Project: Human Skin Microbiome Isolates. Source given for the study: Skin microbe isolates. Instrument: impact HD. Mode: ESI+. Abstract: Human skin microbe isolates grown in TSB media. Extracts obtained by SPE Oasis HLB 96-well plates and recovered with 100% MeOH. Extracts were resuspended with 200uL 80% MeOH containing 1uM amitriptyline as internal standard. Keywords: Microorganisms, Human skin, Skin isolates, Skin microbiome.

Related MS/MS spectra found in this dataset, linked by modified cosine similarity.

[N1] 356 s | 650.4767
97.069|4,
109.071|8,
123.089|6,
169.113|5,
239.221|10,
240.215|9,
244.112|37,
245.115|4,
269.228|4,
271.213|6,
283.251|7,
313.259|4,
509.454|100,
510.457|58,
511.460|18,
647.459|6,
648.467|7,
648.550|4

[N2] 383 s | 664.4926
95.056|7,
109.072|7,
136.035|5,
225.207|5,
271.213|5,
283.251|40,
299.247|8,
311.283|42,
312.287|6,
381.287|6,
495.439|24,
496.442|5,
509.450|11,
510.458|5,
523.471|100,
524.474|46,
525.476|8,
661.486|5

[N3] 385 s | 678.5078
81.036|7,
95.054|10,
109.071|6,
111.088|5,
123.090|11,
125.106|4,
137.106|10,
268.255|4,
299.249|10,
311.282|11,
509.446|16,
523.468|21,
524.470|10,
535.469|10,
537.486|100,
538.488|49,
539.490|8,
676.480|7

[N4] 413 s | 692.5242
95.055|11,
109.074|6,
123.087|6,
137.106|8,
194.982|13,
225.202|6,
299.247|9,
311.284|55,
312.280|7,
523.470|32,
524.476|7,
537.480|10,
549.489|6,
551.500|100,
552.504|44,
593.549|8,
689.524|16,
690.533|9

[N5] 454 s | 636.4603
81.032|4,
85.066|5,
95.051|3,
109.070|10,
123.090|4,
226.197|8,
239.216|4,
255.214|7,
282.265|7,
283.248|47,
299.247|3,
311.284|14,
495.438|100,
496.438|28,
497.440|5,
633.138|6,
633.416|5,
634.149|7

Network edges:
N2 to N4: +28.032, +C2H4
N2 to N3: +14.015, +CH2
N5 to N2: +28.032, +C2H4
N5 to N1: +14.016, +CH2

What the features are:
N4: [M+H]+ of PE 32:0, C37H74NO8P (rule-based lipid annotation).
N2: Fragments are those of a phosphatidylethanolamine. Mass fits PE 30:0, C35H70NO8P, as [M+H]+. Only the total of carbons and double bonds is known.
N3: PE 31:0, C36H72NO8P, [M+H]+; phosphatidylethanolamine by its class-specific fragments. Only the total of carbons and double bonds is known.
N5: Lipid: PE 28:0 (C33H66NO8P, [M+H]+).
N1: Fragments are those of a phosphatidylethanolamine. Mass fits PE 29:0, C34H68NO8P, as [M+H]+. Only the total of carbons and double bonds is known.
